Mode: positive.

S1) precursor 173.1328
++++, > 50 %: [131.086 [C10H11+ (loss of C3H6)] 145.101 [C11H13+ (loss of C2H4)] 173.133 [C13H17+ precursor]]
+++, 20–50 %: [158.073]
++, 5–20 %: [72.938 90.948 105.070 [C8H9+ (loss of C5H8)] 117.070 [C9H9+ (loss of C4H8)] 119.086 [C9H11+ (loss of C4H6)] 143.086 [C11H11+ (loss of C2H6)] 144.094 [C11H12+•] 149.961 155.086 158.109 [C12H14+•]]
+, ≤ 5 %: [67.055 81.071 [C6H9+ (loss of C7H8)] 91.055 [C7H7+ (loss of C6H10)] 93.070 108.959 113.964 129.070 [C10H9+ (loss of C3H8)] 130.078 145.067 167.972 171.117]
The ion is C13H17+. Confidence 1.00. Observed at 11.1 min.

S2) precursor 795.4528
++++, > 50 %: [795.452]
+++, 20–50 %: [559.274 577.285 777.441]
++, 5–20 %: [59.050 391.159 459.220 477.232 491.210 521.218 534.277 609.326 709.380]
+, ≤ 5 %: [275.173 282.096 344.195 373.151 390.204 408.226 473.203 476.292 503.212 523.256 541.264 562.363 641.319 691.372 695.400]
Not annotated. Observed at 12.4 min.

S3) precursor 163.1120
++++, > 50 %: [105.070 [C8H9+ (loss of C3H6O)] 107.086 [C8H11+ (loss of C3H4O)] 163.112 [C11H15O+ precursor]]
+++, 20–50 %: [81.071 [C6H9+ (loss of C5H6O)] 93.071 [C7H9+ (loss of C4H6O)] 95.050 [C6H7O+ (loss of C5H8)] 121.065 [C8H9O+ (loss of C3H6)] 121.102 [C9H13+ (loss of C2H2O)] 135.081 [C9H11O+ (loss of C2H4)] 145.101 [C11H13+ (loss of H2O)]]
++, 5–20 %: [55.055 [C4H7+] 69.071 [C5H9+ (loss of C6H6O)] 71.050 [C4H7O+ (loss of C7H8)] 79.055 [C6H7+ (loss of C5H8O)] 83.050 [C5H7O+ (loss of C6H8)] 91.055 [C7H7+ (loss of C4H8O)] 95.086 [C7H11+ (loss of C4H4O)] 117.070 [C9H9+ (loss of C2H6O)] 119.086 [C9H11+ (loss of C2H4O)] 130.078 135.117 [C10H15+ (loss of CO)]]
+, ≤ 5 %: [55.019 [C3H3O+] 67.055 [C5H7+ (loss of C6H8O)] 69.034 [C4H5O+ (loss of C7H10)] 83.086 [C6H11+ (loss of C5H4O)] 107.050 [C7H7O+ (loss of C4H8)] 109.065 [C7H9O+ (loss of C4H6)] 145.066]
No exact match. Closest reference: Dihydrojasmonic Acid, CCCCCC1C(=O)CCC1CC(=O)O ([M+H-2H2O]+ 177.1274), shifted by -14.0157 (-CH2). Ion formula C11H15O+. The formula is firmer than the structure. Observed at 11.0 min.

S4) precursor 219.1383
++++, > 50 %: [145.101 [C11H13+ (loss of C3H6O2)] 161.096 [C11H13O+ (loss of C3H6O)] 219.138 [C14H19O2+ precursor]]
+++, 20–50 %: [105.070 [C8H9+] 123.081 [C8H11O+ (loss of C6H8O)] 131.086 [C10H11+ (loss of C4H8O2)] 133.102 [C10H13+ (loss of C4H6O2)] 159.081 [C11H11O+ (loss of C3H8O)] 159.117 [C12H15+ (loss of C2H4O2)] 163.112 [C11H15O+ (loss of C3H4O)] 173.133 [C13H17+ (loss of CH2O2)] 177.128 [C12H17O+ (loss of C2H2O)] 191.143 [C13H19O+ (loss of CO)] 201.128 [C14H17O+ (loss of H2O)]]
++, 5–20 %: [71.050 [C4H7O+] 81.071 [C6H9+] 93.070 [C7H9+] 95.050 [C6H7O+] 95.086 [C7H11+] 107.086 [C8H11+] 109.102 [C8H13+] 119.086 [C9H11+] 121.102 [C9H13+ (loss of C5H6O2)] 135.081 [C9H11O+ (loss of C5H8O)] 143.086 [C11H11+ (loss of C3H8O2)] 149.096 [C10H13O+ (loss of C4H6O)] 149.133 [C11H17+ (loss of C3H2O2)] 177.091 [C11H13O2+ (loss of C3H6)]]
The ion is C14H19O2+. Confidence 1.00. Observed at 11.0 min.

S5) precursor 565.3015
++++, > 50 %: [151.112 [C10H15O+]]
+++, 20–50 %: [133.101 [C10H13+] 139.112 [C9H15O+] 191.143 [C13H19O+] 209.154 [C13H21O2+]]
++, 5–20 %: [71.050 [C4H7O+] 81.071 [C6H9+] 93.070 [C7H9+] 95.086 [C7H11+] 105.071 [C8H9+] 107.086 [C8H11+] 109.102 [C8H13+] 119.086 [C9H11+] 121.101 [C9H13+] 123.081 [C8H11O+] 131.086 [C10H11+] 145.101 [C11H13+] 149.097 [C10H13O+] 159.117 [C12H15+] 161.096 [C11H13O+] 163.112 [C11H15O+] 173.097 [C12H13O+] 173.133 [C13H17+] 177.128 [C12H17O+] 179.107 [C11H15O2+] 189.091 [C12H13O2+] 201.128 [C14H17O+] 219.138 [C14H19O2+]]
The ion is C30H45O10+. Confidence 1.00. Observed at 11.0 min.
Possible structures for C15H22O5 [2M+H]+ (probability): artemisinin, CC1CCC2C(C)C(=O)OC3OC4(C)CCC1C32OO4, p=30%; CCC1C(=O)OC2OC3(C)CCC4CCCC1C42OO3, p=6%; CC1CCC2C(C)(C=O)OC3OC4(C)CCC1C32OO4, p=4%; other, p=60%

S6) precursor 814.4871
++++, > 50 %: [100.113 [C6H14N+] 134.097 [C9H12N+] 162.092 [C10H12NO+] 190.087 [C11H12NO2+]]
+++, 20–50 %: [70.066 [C4H8N+] 169.097 [C8H13N2O2+] 259.145 [C15H19N2O2+] 275.176 [C16H23N2O2+] 372.229 [C21H30N3O3+]]
++, 5–20 %: [96.081 [C6H10N+] 105.070 [C8H9+] 128.107 [C7H14NO+] 141.103 [C7H13N2O+] 156.102 [C8H14NO2+] 231.150 [C14H19N2O+] 245.129 [C14H17N2O2+] 247.181 [C15H23N2O+] 266.150 [C13H20N3O3+] 330.182 [C18H24N3O3+] 371.234 [C22H31N2O3+] 386.245 [C22H32N3O3+] 402.275 427.235 [C23H31N4O4+] 443.266 499.328 540.320 [C29H42N5O5+]]
+, ≤ 5 %: [217.134 701.402]
C45H64N7O7+; most likely C45H63N7O7 as [M+H]+. No structure assigned. Confidence 0.96. Observed at 11.5 min.
Possible structures for C45H63N7O7 [M+H]+ (probability): Lingaoamide, CCC(C)C1NC(=O)C(Cc2ccccc2)N(C)C(=O)C2CCCN2C(=O)C(C)NC(=O)C2CCCN2C(=O)C(Cc2ccccc2)NC(=O)C(CC(C)C)N(C)C1=O, p=12%; CC(C)CC1NC(=O)C(Cc2ccccc2)N(C)C(=O)C2CCCN2C(=O)C(C)NC(=O)C2CCCN2C(=O)C(Cc2ccccc2)NC(=O)C(CC(C)C)N(C)C1=O (in silico), p=6%; other, p=82%

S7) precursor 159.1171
++++, > 50 %: [159.117 [C12H15+ precursor]]
+++, 20–50 %: [131.086 [C10H11+ (loss of C2H4)] 144.094 [C11H12+•]]
++, 5–20 %: [85.029 91.055 [C7H7+ (loss of C5H8)] 105.070 [C8H9+ (loss of C4H6)] 117.070 [C9H9+ (loss of C3H6)] 119.086 [C9H11+ (loss of C3H4)] 129.070 [C10H9+ (loss of C2H6)]]
+, ≤ 5 %: [55.935 67.055 [C5H7+ (loss of C7H8)] 71.050 85.066 113.060 115.055 116.062 128.951 130.078 [C10H10+•] 135.946 141.070 142.078 143.086 144.058 146.962 157.102]
The ion is C12H15+. Confidence 1.00. May be an in-source fragment of S4. Observed at 11.0 min.

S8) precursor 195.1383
++++, > 50 %: [93.070 [C7H9+] 95.086 [C7H11+] 121.102 [C9H13+ (loss of C3H6O2)] 137.096 [C9H13O+ (loss of C3H6O)] 149.096 [C10H13O+ (loss of C2H6O)] 195.138 [C12H19O2+ precursor]]
+++, 20–50 %: [57.034 [C3H5O+] 81.071 [C6H9+] 99.045 [C5H7O2+ (loss of C7H12)] 107.086 [C8H11+ (loss of C4H8O2)] 109.102 [C8H13+ (loss of C4H6O2)] 111.081 [C7H11O+ (loss of C5H8O)] 119.086 [C9H11+ (loss of C3H8O2)] 131.086 [C10H11+ (loss of C2H8O2)] 135.081 [C9H11O+ (loss of C3H8O)] 139.112 [C9H15O+ (loss of C3H4O)] 149.133 [C11H17+ (loss of CH2O2)] 167.107 [C10H15O2+ (loss of C2H4)] 177.091]
++, 5–20 %: [67.055 [C5H7+] 69.071 [C5H9+] 79.055 [C6H7+] 91.055 [C7H7+] 97.065 [C6H9O+ (loss of C6H10O)] 109.065 [C7H9O+ (loss of C5H10O)] 125.060 [C7H9O2+ (loss of C5H10)] 125.096 [C8H13O+ (loss of C4H6O)] 177.128 [C12H17O+ (loss of H2O)]]
The ion is C12H19O2+. Confidence 1.00. Observed at 11.1 min.

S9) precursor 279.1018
++++, > 50 %: [167.086 [C13H11+] 195.081 [C14H11O+ (loss of C4H4O2)] 223.076 [C15H11O2+ (loss of C3H4O)]]
+++, 20–50 %: [251.070 [C16H11O3+ (loss of C2H4)]]
++, 5–20 %: [145.029 [C9H5O2+] 177.071 [C14H9+] 178.078 [C14H10+•] 179.086 [C14H11+] 205.064 219.058 233.060 [C16H9O2+ (loss of C2H6O)]]
+, ≤ 5 %: [59.050 67.055 84.953 87.045 95.086 100.132 110.882 149.024 165.070 194.072 223.051]
The ion is C18H15O3+. Confidence 1.00. Observed at 11.7 min.

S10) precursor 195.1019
++++, > 50 %: [93.070 [C7H9+] 121.102 [C9H13+ (loss of C2H2O3)] 149.096 [C10H13O+ (loss of CH2O2)] 195.102 [C11H15O3+ precursor]]
+++, 20–50 %: [81.071 [C6H9+] 95.086 [C7H11+] 107.086 [C8H11+ (loss of C3H4O3)] 109.102 [C8H13+ (loss of C3H2O3)] 111.081 [C7H11O+ (loss of C4H4O2)] 131.086 [C10H11+ (loss of CH2O2 + H2O)] 137.096 [C9H13O+ (loss of C2H2O2)] 139.112 [C9H15O+ (loss of C2O2)] 149.133 167.107 [C10H15O2+ (loss of CO)] 177.091 [C11H13O2+ (loss of H2O)]]
++, 5–20 %: [57.034 [C3H5O+] 69.071 [C5H9+] 79.055 [C6H7+] 97.065 [C6H9O+ (loss of C5H6O2)] 99.045 [C5H7O2+ (loss of C6H8O)] 105.070 [C8H9+ (loss of C3H6O3)] 109.065 [C7H9O+ (loss of C4H6O2)] 119.086 [C9H11+ (loss of C2H4O3)] 121.065 [C8H9O+ (loss of C3H6O2)] 125.060 [C7H9O2+ (loss of C4H6O)] 125.096 [C8H13O+ (loss of C3H2O2)] 135.081 [C9H11O+ (loss of C2H4O2)] 177.128]
The ion is C11H15O3+. Confidence 1.00. Observed at 11.0 min.

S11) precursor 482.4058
++++, > 50 %: [89.060]
+++, 20–50 %: [133.086]
++, 5–20 %: [74.097 177.113 283.176 [C12H27O7+]]
+, ≤ 5 %: [57.071 [C4H9+] 124.109]
C25H56NO7+; most likely C25H52O7 as [M+NH4]+. No structure assigned. Confidence 0.93. Observed at 12.3 min.
Possible structures for C25H52O7 [M+NH4]+ (probability): CCCCCCCCCCCCCOCCOCCOCCOCCOCCOCCO, p=21%; CCCCCCCCCCCC(C)OCCOCCOCCOCCOCCOCCO (in silico), p=12%; CC(C)CCCCCCCCCCOCCOCCOCCOCCOCCOCCO, p=3%; other, p=64%

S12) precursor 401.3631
++++, > 50 %: [89.060]
+++, 20–50 %: [69.071 [C5H9+] 83.086 [C6H11+] 97.102 [C7H13+]]
++, 5–20 %: [55.055 [C4H7+] 57.071 [C4H9+] 71.086 [C5H11+] 81.071 [C6H9+] 85.102 [C6H13+] 111.117 [C8H15+] 133.086 151.097 [C6H15O4+]]
+, ≤ 5 %: [74.097 95.086 [C7H11+] 173.133 [C13H17+] 202.211]
C24H49O4+; most likely C24H48O4 as [M+H]+. No structure assigned. Likely class: Organooxygen compounds. Confidence 0.98. Observed at 13.5 min.
Possible structures for C24H48O4 [M+H]+ (probability): 2-[2-[2-[(Z)-octadec-9-enoxy]ethoxy]ethoxy]ethanol, CCCCCCCCC=CCCCCCCCCOCCOCCOCCO, p=47%; other, p=53%

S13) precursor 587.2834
++++, > 50 %: [305.136 [C15H22NaO5+]]
+++, 20–50 %: [151.112 [C10H15O+]]
++, 5–20 %: [109.102 [C8H13+] 139.112 [C9H15O+] 179.107 [C11H15O2+] 245.115 [C13H18NaO3+] 259.131 [C14H20NaO3+] 263.126 [C13H20NaO4+] 277.141]
+, ≤ 5 %: [81.070 93.070 107.086 123.117 133.101 137.096 149.133 195.139 209.154 [C13H21O2+] 231.135]
The ion is C30H44NaO10+. Likely class: Prenol lipids. Confidence 0.94. Observed at 11.0 min.

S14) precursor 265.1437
++++, > 50 %: [123.081 [C8H11O+] 161.096 [C11H13O+] 219.138 [C14H19O2+ (loss of CH2O2)] 265.144 [C15H21O4+ precursor]]
+++, 20–50 %: [93.071 [C7H9+] 95.086 [C7H11+] 105.070 [C8H9+] 107.086 [C8H11+] 119.086 [C9H11+] 121.065 [C8H9O+] 121.102 [C9H13+] 131.086 [C10H11+] 133.102 [C10H13+] 135.081 [C9H11O+] 145.101 [C11H13+] 149.096 [C10H13O+] 159.117 [C12H15+] 173.097 [C12H13O+ (loss of C3H8O3)] 173.133 [C13H17+ (loss of C2H4O4)] 177.091 [C11H13O2+ (loss of C4H8O2)] 179.107 [C11H15O2+ (loss of C4H6O2)] 189.091 [C12H13O2+ (loss of C3H8O2)] 191.107 [C12H15O2+ (loss of C3H6O2)] 201.128 [C14H17O+ (loss of CH2O2 + H2O)] 205.123 [C13H17O2+ (loss of C2H4O2)] 207.102 [C12H15O3+ (loss of C3H6O)] 229.123 [C15H17O2+ (loss of 2 H2O)] 247.133 [C15H19O3+ (loss of H2O)]]
The ion is C15H21O4+. Confidence 1.00. Observed at 11.0 min.

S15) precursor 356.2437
++++, > 50 %: [74.097 [C4H12N+]]
++, 5–20 %: [57.071 [C4H9+] 301.836 303.316 303.349]
The ion is C19H34NO5+. Confidence 0.99. Observed at 13.2 min.

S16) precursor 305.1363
++++, > 50 %: [151.112 [C10H15O+]]
+++, 20–50 %: [81.071 [C6H9+] 109.102 [C8H13+] 133.102 [C10H13+] 139.112 [C9H15O+] 305.136 [C15H22NaO5+ precursor]]
++, 5–20 %: [67.055 [C5H7+] 71.050 [C4H7O+] 93.070 [C7H9+] 95.086 [C7H11+] 105.070 [C8H9+] 107.086 [C8H11+] 109.065 [C7H9O+] 119.086 [C9H11+] 121.102 [C9H13+] 123.117 [C9H15+] 131.086 [C10H11+] 137.096 [C9H13O+] 149.133 [C11H17+] 161.096 [C11H13O+] 179.107 [C11H15O2+] 191.144 [C13H19O+] 195.138 209.154 [C13H21O2+ (loss of C2HNaO3)] 245.116 [C13H18NaO3+ (loss of C2H4O2)] 259.131 [C14H20NaO3+ (loss of CH2O2)] 263.126 [C13H20NaO4+ (loss of C2H2O)] 277.142 [C14H22NaO4+ (loss of CO)]]
Level 2: artemisinin | C15H22O5 | [M+Na]+ | CC1CCC2C(C)C(=O)OC3OC4(C)CCC1C32OO4. Class: Lipids and lipid-like molecules > Prenol lipids. Possibly an in-source product of S13. Observed at 11.0 min.

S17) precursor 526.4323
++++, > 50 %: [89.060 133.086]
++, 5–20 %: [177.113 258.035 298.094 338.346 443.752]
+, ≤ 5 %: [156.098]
C27H60NO8+; most likely C27H56O8 as [M+NH4]+. No structure assigned. Likely class: Organooxygen compounds. Confidence 0.94. Observed at 12.3 min.
Possible structures for C27H56O8 [M+NH4]+ (probability): CCCCCCCCCCCCCOCCOCCOCCOCCOCCOCCOCCO, p=19%; CCCCCCCCCCCC(C)OCCOCCOCCOCCOCCOCCOCCO (in silico), p=10%; other, p=71%

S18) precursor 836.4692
++++, > 50 %: [836.469 [C45H63N7NaO7+ precursor]]
++, 5–20 %: [59.050 [C3H7O+] 534.305 [C25H40N7O6+] 808.474 [C44H63N7NaO6+ (loss of CO)]]
+, ≤ 5 %: [87.045 [C4H7O2+] 92.938 92.945 99.081 [C6H11O+] 100.113 [C6H14N+] 108.086 115.076 [C6H11O2+] 117.091 [C6H13O2+] 175.134 [C9H19O3+] 209.107 233.176 303.315 319.178 366.218 392.235 437.253 466.243 532.293 548.320 550.336 560.323 [C30H43N5NaO4+] 589.312 593.345 640.385]
C45H63N7NaO7+; most likely C45H63N7O7 as [M+Na]+. No structure assigned. Likely class: Carboxylic acids and derivatives. Another ion of the same compound would help confirm this. Confidence 0.90. Observed at 11.6 min.

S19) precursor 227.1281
++++, > 50 %: [55.055 [C4H7+] 69.034 [C4H5O+] 87.045 [C4H7O2+] 141.091 [C8H13O2+ (loss of C4H6O2)]]
++, 5–20 %: [90.977 216.897]
+, ≤ 5 %: [53.039 57.071 59.050]
C12H19O4+; most likely C12H18O4 as [M+H]+. No structure assigned. Likely class: Carboxylic acids and derivatives. Confidence 0.99. Observed at 11.2 min.
Possible structures for C12H18O4 [M+H]+ (probability): 1,3-Butyleneglycol dimethacrylate, C=C(C)C(=O)OCCC(C)OC(=O)C(=C)C, p=49%; Butane-1,4-diyl bis(2-methylprop-2-enoate), C=C(C)C(=O)OCCCCOC(=O)C(=C)C, p=21%; 4-[(E)-but-2-enoyl]oxybutyl (E)-but-2-enoate, CC=CC(=O)OCCCCOC(=O)C=CC, p=6%; [3-[(E)-but-2-enoyl]oxy-2-methylpropyl] (E)-but-2-enoate, CC=CC(=O)OCC(C)COC(=O)C=CC, p=4%; other, p=20%

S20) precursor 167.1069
++++, > 50 %: [93.070 [C7H9+ (loss of C3H6O2)] 121.102 [C9H13+ (loss of CH2O2)] 167.107 [C10H15O2+ precursor]]
+++, 20–50 %: [149.096 [C10H13O+ (loss of H2O)]]
++, 5–20 %: [69.071 [C5H9+ (loss of C5H6O2)] 79.055 [C6H7+ (loss of C4H8O2)] 81.071 [C6H9+ (loss of C4H6O2)] 91.055 [C7H7+ (loss of C3H8O2)] 95.086 [C7H11+ (loss of C3H4O2)] 97.065 [C6H9O+ (loss of C4H6O)] 105.070 [C8H9+ (loss of C2H6O2)] 107.086 [C8H11+ (loss of C2H4O2)] 109.065 [C7H9O+ (loss of C3H6O)] 111.081 [C7H11O+ (loss of C3H4O)] 123.081 [C8H11O+ (loss of C2H4O)] 131.086 [C10H11+ (loss of 2 H2O)] 139.112 [C9H15O+ (loss of CO)]]
+, ≤ 5 %: [55.055 [C4H7+] 57.034 [C3H5O+] 69.034 75.045 [C3H7O2+ (loss of C7H8)] 83.050 97.102 [C7H13+ (loss of C3H2O2)] 109.102 121.065 125.060 125.096 139.076]
The ion is C10H15O2+. Confidence 1.00. Observed at 11.0 min.

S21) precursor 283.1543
++++, > 50 %: [95.086 [C7H11+] 107.086 [C8H11+] 119.086 [C9H11+] 121.102 [C9H13+] 123.081 [C8H11O+] 131.086 [C10H11+] 145.101 [C11H13+] 149.096 [C10H13O+] 159.117 [C12H15+] 161.096 [C11H13O+] 173.097 [C12H13O+] 173.133 [C13H17+] 201.128 [C14H17O+ (loss of CH6O4)] 219.138 [C14H19O2+ (loss of CH2O2 + H2O)] 247.133 [C15H19O3+ (loss of 2 H2O)]]
+++, 20–50 %: [93.071 [C7H9+] 105.070 [C8H9+] 125.096 [C8H13O+] 133.102 [C10H13+] 151.112 [C10H15O+] 159.081 163.112 [C11H15O+] 177.128 [C12H17O+] 189.091 [C12H13O2+ (loss of C3H10O3)] 191.107 [C12H15O2+ (loss of C3H8O3)] 191.143 [C13H19O+ (loss of C2H4O4)] 205.123 [C13H17O2+ (loss of C2H6O3)] 229.123 [C15H17O2+ (loss of 3 H2O)]]
The ion is C15H23O5+. Confidence 1.00. Observed at 11.0 min.

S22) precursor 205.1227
++++, > 50 %: [131.086 [C10H11+ (loss of C3H6O2)] 159.117 [C12H15+ (loss of CH2O2)] 205.123 [C13H17O2+ precursor]]
+++, 20–50 %: [93.070 [C7H9+] 107.086 [C8H11+ (loss of C5H6O2)] 119.086 [C9H11+ (loss of C4H6O2)] 121.102 [C9H13+ (loss of C4H4O2)] 123.081 [C8H11O+ (loss of C5H6O)] 149.096 [C10H13O+ (loss of C3H4O)] 149.133 [C11H17+ (loss of C2O2)] 177.128 [C12H17O+ (loss of CO)] 187.112 [C13H15O+ (loss of H2O)]]
++, 5–20 %: [69.034 [C4H5O+] 69.071 [C5H9+] 79.055 [C6H7+] 81.071 [C6H9+] 91.055 [C7H7+] 95.086 [C7H11+] 105.070 [C8H9+] 109.065 [C7H9O+ (loss of C6H8O)] 117.070 [C9H9+ (loss of C4H8O2)] 121.065 [C8H9O+ (loss of C5H8O)] 133.101 [C10H13+ (loss of C3H4O2)] 135.081 [C9H11O+ (loss of C4H6O)] 135.117 [C10H15+ (loss of C3H2O2)] 144.094 145.101 [C11H13+ (loss of C2H4O2)] 147.081 [C10H11O+ (loss of C3H6O)]]
The ion is C13H17O2+. Confidence 0.99. Possibly an in-source product of S21. Observed at 11.0 min.

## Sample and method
Instrument: Q Exactive HF
Preparation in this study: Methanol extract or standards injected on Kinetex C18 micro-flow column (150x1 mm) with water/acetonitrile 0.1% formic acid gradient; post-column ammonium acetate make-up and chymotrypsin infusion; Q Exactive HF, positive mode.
Study design: Method validation of native metabolomics, where chymotrypsin is infused post-column to detect protein-small molecule binding. Runs include a cyanobacterial crude extract, blanks, QC and standards or purified compounds tested for binding.
Sample: run type: standard; material: PAINS compound standards
Title: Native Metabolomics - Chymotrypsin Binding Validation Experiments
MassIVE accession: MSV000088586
